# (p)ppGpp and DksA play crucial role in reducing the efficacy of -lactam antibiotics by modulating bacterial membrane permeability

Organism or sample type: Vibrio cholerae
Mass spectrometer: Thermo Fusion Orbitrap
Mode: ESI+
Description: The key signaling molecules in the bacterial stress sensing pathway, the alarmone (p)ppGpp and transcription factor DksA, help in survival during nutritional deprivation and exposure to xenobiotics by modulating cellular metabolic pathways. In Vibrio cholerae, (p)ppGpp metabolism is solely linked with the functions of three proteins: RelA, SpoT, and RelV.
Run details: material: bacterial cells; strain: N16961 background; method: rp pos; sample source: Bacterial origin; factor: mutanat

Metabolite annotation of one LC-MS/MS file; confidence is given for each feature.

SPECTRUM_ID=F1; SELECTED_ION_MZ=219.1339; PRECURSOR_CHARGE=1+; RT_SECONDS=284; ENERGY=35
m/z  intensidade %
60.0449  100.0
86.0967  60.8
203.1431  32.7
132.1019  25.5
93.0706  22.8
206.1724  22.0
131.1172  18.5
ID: Likely formula C9H18N2O4 ([M+H]+, ion C9H19N2O4+).
Candidates for C9H18N2O4 [M+H]+, with the chance of each: Serylleucine, CC(C)CC(NC(=O)C(N)CO)C(=O)O (0.22); other (0.78)
Peak formulas, by exact mass: 60.0449 C2H6NO+; 86.0967 C5H12N+; 93.0706 C7H9+; 132.1019 C6H14NO2+ (C3H5NO2 lost)

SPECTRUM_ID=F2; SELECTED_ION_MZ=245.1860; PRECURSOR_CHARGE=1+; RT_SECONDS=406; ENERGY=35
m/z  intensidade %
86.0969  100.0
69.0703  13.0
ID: Likely formula C12H24N2O3 ([M+H]+, ion C12H25N2O3+). Class: Carboxylic acids and derivatives.
Candidates for C12H24N2O3 [M+H]+, with the chance of each: Leucylleucine, CC(C)CC(N)C(=O)NC(CC(C)C)C(=O)O (0.33); H-Leu-Ile-OH, CCC(C)C(NC(=O)C(N)CC(C)C)C(=O)O (0.14); H-Ile-Leu-OH, CCC(C)C(N)C(=O)NC(CC(C)C)C(=O)O (0.05); other (0.48)
Peak formulas, by exact mass: 69.0703 C5H9+; 86.0969 C5H12N+

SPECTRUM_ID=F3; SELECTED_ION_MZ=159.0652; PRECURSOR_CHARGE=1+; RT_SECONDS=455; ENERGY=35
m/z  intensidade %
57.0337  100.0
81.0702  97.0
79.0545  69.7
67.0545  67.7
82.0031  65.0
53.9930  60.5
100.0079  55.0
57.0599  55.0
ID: Composition C7H11O4+; not identified further. May be an in-source fragment.
Peak formulas, by exact mass: 57.0337 C3H5O+; 67.0545 C5H7+ (C2H4O4 lost); 79.0545 C6H7+ (CH4O4 lost); 81.0702 C6H9+ (CH2O4 lost)

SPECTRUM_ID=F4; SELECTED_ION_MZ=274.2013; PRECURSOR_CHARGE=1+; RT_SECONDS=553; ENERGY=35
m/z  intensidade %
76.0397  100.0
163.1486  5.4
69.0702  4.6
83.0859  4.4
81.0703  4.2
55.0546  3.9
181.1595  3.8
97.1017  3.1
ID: [M+H]+ of C14H27NO4. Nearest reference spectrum 3-hydroxylauroyl glycine, C(CCCCCCCC)C(O)CC(=O)NCC(=O)O; the fit is partial, so an isomer is as likely. Chain isomers are possible.
Peak formulas, by exact mass: 55.0546 C4H7+; 69.0702 C5H9+; 76.0397 C2H6NO2+; 81.0703 C6H9+; 83.0859 C6H11+; 97.1017 C7H13+; 163.1486 C12H19+; 181.1595 C12H21O+ (C2H7NO3 lost)

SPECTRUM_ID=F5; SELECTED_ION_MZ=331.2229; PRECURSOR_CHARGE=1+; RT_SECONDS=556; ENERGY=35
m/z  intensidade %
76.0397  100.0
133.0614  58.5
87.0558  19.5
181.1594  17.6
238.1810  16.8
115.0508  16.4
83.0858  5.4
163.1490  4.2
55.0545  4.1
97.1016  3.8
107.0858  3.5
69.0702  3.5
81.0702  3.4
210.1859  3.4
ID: Likely formula C16H30N2O5 ([M+H]+, ion C16H31N2O5+). Class: Carboxylic acids and derivatives.
Candidates for C16H30N2O5 [M+H]+, with the chance of each: CCCCCCCCCC(O)CC(=O)NCC(=O)NCC(=O)O (in silico) (0.20); other (0.80)
Peak formulas, by exact mass: 55.0545 C4H7+; 76.0397 C2H6NO2+; 83.0858 C6H11+; 87.0558 C3H7N2O+; 115.0508 C4H7N2O2+; 133.0614 C4H9N2O3+; 163.1490 C12H19+; 181.1594 C12H21O+; 238.1810 C14H24NO2+ (C2H7NO3 lost)

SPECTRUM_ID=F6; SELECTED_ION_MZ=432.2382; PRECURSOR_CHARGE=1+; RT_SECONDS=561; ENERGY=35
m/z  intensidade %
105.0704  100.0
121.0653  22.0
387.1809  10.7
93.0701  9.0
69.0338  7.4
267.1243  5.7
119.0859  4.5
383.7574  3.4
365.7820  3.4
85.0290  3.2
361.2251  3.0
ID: Tentative composition C24H34NO6+.
Peak formulas, by exact mass: 69.0338 C4H5O+; 93.0701 C7H9+; 105.0704 C8H9+; 119.0859 C9H11+; 121.0653 C8H9O+; 267.1243 C14H19O5+; 387.1809 C22H27O6+ (C2H7N lost)

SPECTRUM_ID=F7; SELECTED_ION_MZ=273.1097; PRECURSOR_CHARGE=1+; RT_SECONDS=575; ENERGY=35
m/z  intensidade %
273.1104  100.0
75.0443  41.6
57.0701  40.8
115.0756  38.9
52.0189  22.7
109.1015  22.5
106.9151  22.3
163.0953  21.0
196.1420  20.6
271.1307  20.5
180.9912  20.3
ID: Likely formula C14H18O4 ([M+Na]+, ion C14H18NaO4+). This ion alone may not settle the call.
Peak formulas, by exact mass: 57.0701 C4H9+; 75.0443 C3H7O2+; 109.1015 C8H13+; 115.0756 C6H11O2+; 273.1104 precursor

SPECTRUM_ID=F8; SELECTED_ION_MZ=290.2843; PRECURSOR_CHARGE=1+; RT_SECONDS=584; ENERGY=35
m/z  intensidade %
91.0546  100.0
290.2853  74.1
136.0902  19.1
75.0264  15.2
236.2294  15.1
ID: Composition C20H36N+; not identified further. Class: Benzene and substituted derivatives.
Candidates, with the chance of each: N-benzyl-11-methyldodecan-1-amine, CC(C)CCCCCCCCCCNCc1ccccc1 as [M+H]+ (0.12); benzyl-dimethyl-undecylazanium, CCCCCCCCCCC[N+](C)(C)Cc1ccccc1 as [M]+ (0.10); 14-phenyltetradecan-1-amine, NCCCCCCCCCCCCCCc1ccccc1 as [M+H]+ (0.07); N-benzyltridecan-1-amine, CCCCCCCCCCCCCNCc1ccccc1 as [M+H]+ (in silico) (0.06); N-benzyl-N-methyldodecan-1-amine, CCCCCCCCCCCCN(C)Cc1ccccc1 as [M+H]+ (0.06); other (0.59)
Peak formulas, by exact mass: 91.0546 C7H7+; 290.2853 precursor

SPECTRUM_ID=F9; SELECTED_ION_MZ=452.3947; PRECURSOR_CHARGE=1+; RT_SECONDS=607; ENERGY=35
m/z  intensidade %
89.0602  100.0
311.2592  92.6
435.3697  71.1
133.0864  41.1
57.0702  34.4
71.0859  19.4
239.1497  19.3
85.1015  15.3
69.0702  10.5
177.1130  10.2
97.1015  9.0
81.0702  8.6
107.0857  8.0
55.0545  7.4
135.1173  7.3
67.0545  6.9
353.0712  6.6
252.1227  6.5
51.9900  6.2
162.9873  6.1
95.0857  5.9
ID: Likely formula C24H50O6 ([M+NH4]+, ion C24H54NO6+).
Candidates for C24H50O6 [M+NH4]+, with the chance of each: CCCCCCCCCCCCCCOCCOCCOCCOCCOCCO (0.54); other (0.46)
Peak formulas, by exact mass: 55.0545 C4H7+; 57.0702 C4H9+; 67.0545 C5H7+; 69.0702 C5H9+; 71.0859 C5H11+; 81.0702 C6H9+; 85.1015 C6H13+; 95.0857 C7H11+; 97.1015 C7H13+; 107.0857 C8H11+; 135.1173 C10H15+; 239.1497 C10H23O6+; 435.3697 C24H51O6+ (NH3 lost)

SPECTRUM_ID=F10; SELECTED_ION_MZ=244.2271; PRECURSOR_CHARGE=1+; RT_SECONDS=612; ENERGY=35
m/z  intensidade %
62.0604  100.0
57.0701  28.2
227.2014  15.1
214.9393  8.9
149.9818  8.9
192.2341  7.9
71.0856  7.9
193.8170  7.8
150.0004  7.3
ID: [M+H]+ of NAE 12:0, C14H29NO2 (rule-based lipid annotation).
Peak formulas, by exact mass: 57.0701 C4H9+; 62.0604 C2H8NO+; 71.0856 C5H11+; 227.2014 C14H27O2+ (NH3 lost)

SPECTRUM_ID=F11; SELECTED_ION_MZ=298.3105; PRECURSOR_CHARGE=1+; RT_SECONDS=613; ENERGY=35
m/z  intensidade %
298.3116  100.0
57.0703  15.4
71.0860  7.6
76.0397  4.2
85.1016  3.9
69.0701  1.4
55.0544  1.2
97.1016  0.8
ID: Composition C19H40NO+; not identified further.
Peak formulas, by exact mass: 55.0544 C4H7+; 57.0703 C4H9+; 69.0701 C5H9+; 71.0860 C5H11+; 85.1016 C6H13+; 97.1016 C7H13+; 298.3116 precursor

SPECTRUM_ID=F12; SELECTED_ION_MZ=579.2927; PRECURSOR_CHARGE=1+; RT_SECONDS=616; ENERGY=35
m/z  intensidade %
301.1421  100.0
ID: Composition C32H44NaO8+; not identified further.
Peak formulas, by exact mass: 301.1421 C16H22NaO4+

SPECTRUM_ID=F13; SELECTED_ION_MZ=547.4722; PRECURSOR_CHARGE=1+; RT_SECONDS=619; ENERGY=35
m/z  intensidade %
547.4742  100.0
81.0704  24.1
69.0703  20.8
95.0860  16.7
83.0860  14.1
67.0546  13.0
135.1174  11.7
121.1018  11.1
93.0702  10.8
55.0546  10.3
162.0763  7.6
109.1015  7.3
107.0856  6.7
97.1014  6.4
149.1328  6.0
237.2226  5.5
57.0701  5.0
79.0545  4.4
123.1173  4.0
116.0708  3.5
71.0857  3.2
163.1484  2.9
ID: Likely formula C35H64O5 ([M+H-H2O]+, ion C35H63O4+). Class: Glycerolipids.
Peak formulas, by exact mass: 55.0546 C4H7+; 57.0701 C4H9+; 67.0546 C5H7+; 69.0703 C5H9+; 71.0857 C5H11+; 79.0545 C6H7+; 81.0704 C6H9+; 83.0860 C6H11+; 93.0702 C7H9+; 95.0860 C7H11+; 97.1014 C7H13+; 107.0856 C8H11+; 109.1015 C8H13+; 121.1018 C9H13+; 123.1173 C9H15+; 135.1174 C10H15+; 149.1328 C11H17+; 163.1484 C12H19+; 237.2226 C16H29O+; 547.4742 precursor

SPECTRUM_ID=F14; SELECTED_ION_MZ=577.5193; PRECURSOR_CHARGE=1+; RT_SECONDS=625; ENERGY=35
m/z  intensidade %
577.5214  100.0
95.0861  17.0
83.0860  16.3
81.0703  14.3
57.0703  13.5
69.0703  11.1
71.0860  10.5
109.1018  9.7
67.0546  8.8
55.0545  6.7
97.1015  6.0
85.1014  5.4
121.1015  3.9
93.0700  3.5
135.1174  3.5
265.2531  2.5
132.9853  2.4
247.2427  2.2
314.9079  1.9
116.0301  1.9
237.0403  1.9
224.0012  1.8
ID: Composition C37H69O4+; not identified further. Class: Glycerolipids.
Peak formulas, by exact mass: 55.0545 C4H7+; 57.0703 C4H9+; 67.0546 C5H7+; 69.0703 C5H9+; 71.0860 C5H11+; 81.0703 C6H9+; 83.0860 C6H11+; 85.1014 C6H13+; 93.0700 C7H9+; 95.0861 C7H11+; 97.1015 C7H13+; 109.1018 C8H13+; 121.1015 C9H13+; 135.1174 C10H15+; 247.2427 C18H31+; 265.2531 C18H33O+; 577.5214 precursor

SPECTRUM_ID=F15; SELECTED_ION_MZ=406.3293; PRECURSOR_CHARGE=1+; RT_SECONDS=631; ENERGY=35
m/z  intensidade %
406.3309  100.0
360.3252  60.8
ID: Composition C23H45NNaO3+; not identified further.
Candidates for C23H45NO3 [M+Na]+, with the chance of each: Serinolamide A, CCCCCCCCCCCCCC=CCCC(=O)N(C)C(CO)COC (0.15); 11-(dodecanoylamino)undecanoic acid, CCCCCCCCCCCC(=O)NCCCCCCCCCCC(=O)O (0.03); other (0.82)
Peak formulas, by exact mass: 360.3252 C22H43NNaO+ (CH2O2 lost); 406.3309 precursor

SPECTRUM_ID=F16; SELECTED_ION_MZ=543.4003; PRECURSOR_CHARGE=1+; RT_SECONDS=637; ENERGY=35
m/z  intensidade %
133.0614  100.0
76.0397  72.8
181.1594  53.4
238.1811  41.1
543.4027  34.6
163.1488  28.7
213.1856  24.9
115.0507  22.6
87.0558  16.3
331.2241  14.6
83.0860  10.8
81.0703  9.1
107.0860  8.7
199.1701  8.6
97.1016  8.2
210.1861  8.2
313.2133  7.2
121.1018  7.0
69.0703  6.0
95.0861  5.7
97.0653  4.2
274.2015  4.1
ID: Likely formula C29H54N2O7 ([M+H]+, ion C29H55N2O7+). Class: Carboxylic acids and derivatives.
Peak formulas, by exact mass: 69.0703 C5H9+; 76.0397 C2H6NO2+; 81.0703 C6H9+; 83.0860 C6H11+; 87.0558 C3H7N2O+; 95.0861 C7H11+; 97.0653 C6H9O+; 97.1016 C7H13+; 107.0860 C8H11+; 115.0507 C4H7N2O2+; 121.1018 C9H13+; 133.0614 C4H9N2O3+; 163.1488 C12H19+; 181.1594 C12H21O+; 199.1701 C12H23O2+; 210.1861 C13H24NO+; 213.1856 C13H25O2+; 238.1811 C14H24NO2+; 313.2133 C16H29N2O4+; 331.2241 C16H31N2O5+; 543.4027 precursor

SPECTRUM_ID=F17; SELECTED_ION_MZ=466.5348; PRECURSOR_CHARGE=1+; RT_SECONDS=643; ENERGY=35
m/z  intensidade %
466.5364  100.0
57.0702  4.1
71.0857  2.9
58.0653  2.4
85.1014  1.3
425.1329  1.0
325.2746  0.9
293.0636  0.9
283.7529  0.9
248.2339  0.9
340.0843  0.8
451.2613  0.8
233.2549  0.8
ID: Composition C32H68N+; not identified further. Class: Organonitrogen compounds.
Peak formulas, by exact mass: 57.0702 C4H9+; 58.0653 C3H8N+; 71.0857 C5H11+; 85.1014 C6H13+; 466.5364 precursor

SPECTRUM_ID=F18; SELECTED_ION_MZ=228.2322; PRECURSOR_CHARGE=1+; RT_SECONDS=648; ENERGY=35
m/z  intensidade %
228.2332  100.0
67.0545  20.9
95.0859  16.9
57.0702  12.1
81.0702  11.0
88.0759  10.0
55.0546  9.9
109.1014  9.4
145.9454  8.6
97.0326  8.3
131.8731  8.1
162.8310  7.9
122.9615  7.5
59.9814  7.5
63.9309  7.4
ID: Composition C14H30NO+; not identified further.
Candidates for C14H29NO [M+H]+, with the chance of each: Tetradecanamide, CCCCCCCCCCCCCC(N)=O (0.13); other (0.87)
Peak formulas, by exact mass: 55.0546 C4H7+; 57.0702 C4H9+; 67.0545 C5H7+; 81.0702 C6H9+; 88.0759 C4H10NO+; 95.0859 C7H11+; 109.1014 C8H13+; 228.2332 precursor

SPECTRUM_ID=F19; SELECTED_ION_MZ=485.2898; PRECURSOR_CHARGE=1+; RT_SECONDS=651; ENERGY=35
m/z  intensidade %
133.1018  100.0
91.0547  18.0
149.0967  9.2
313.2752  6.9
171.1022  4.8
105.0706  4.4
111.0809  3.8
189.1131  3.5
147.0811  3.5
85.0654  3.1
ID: C29H40O6, [M+H]+: CCCc1ccc(C2OC(C(O)CO)C3OC(c4ccc(CCC)cc4)OC(CCC)C3O2)cc1 or an isomer (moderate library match). (Benzenoids > Benzene and substituted derivatives).
Peak formulas, by exact mass: 91.0547 C7H7+; 105.0706 C8H9+; 111.0809 C7H11O+; 133.1018 C10H13+; 147.0811 C10H11O+; 149.0967 C10H13O+

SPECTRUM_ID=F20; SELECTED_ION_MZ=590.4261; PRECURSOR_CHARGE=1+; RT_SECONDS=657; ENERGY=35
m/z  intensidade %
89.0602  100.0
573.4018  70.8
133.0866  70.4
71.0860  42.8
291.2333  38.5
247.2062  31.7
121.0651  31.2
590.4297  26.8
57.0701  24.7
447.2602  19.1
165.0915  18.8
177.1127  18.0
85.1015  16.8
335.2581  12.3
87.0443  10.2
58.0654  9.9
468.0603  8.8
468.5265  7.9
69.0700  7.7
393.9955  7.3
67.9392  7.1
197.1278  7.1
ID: Composition C31H60NO9+; not identified further. Class: Phenol ethers.
Peak formulas, by exact mass: 57.0701 C4H9+; 69.0700 C5H9+; 71.0860 C5H11+; 85.1015 C6H13+; 87.0443 C4H7O2+; 121.0651 C8H9O+; 165.0915 C10H13O2+; 247.2062 C17H27O+; 291.2333 C19H31O2+; 447.2602 C22H39O9+; 573.4018 C31H57O9+ (NH3 lost); 590.4297 precursor

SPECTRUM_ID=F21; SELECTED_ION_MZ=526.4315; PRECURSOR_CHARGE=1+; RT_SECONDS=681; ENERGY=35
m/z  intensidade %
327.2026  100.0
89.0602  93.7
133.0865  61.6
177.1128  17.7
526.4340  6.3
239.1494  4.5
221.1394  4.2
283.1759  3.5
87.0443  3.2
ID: Likely formula C27H56O8 ([M+NH4]+, ion C27H60NO8+).
Candidates for C27H56O8 [M+NH4]+, with the chance of each: CCCCCCCCCCCCCOCCOCCOCCOCCOCCOCCOCCO (0.19); CCCCCCCCCCCC(C)OCCOCCOCCOCCOCCOCCOCCO (in silico) (0.10); other (0.71)
Peak formulas, by exact mass: 239.1494 C10H23O6+; 327.2026 C14H31O8+; 526.4340 precursor

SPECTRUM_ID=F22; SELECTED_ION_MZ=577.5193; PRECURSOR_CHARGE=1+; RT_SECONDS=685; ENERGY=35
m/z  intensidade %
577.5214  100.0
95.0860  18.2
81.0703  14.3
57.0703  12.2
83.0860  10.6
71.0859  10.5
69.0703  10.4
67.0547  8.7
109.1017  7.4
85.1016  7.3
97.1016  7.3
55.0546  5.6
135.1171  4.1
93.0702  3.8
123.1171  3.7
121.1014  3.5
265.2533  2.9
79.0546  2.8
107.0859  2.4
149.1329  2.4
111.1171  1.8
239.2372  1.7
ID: Composition C37H69O4+; not identified further. Class: Glycerolipids.
Peak formulas, by exact mass: 55.0546 C4H7+; 57.0703 C4H9+; 67.0547 C5H7+; 69.0703 C5H9+; 71.0859 C5H11+; 79.0546 C6H7+; 81.0703 C6H9+; 83.0860 C6H11+; 85.1016 C6H13+; 93.0702 C7H9+; 95.0860 C7H11+; 97.1016 C7H13+; 107.0859 C8H11+; 109.1017 C8H13+; 111.1171 C8H15+; 121.1014 C9H13+; 123.1171 C9H15+; 135.1171 C10H15+; 149.1329 C11H17+; 239.2372 C16H31O+; 265.2533 C18H33O+; 577.5214 precursor
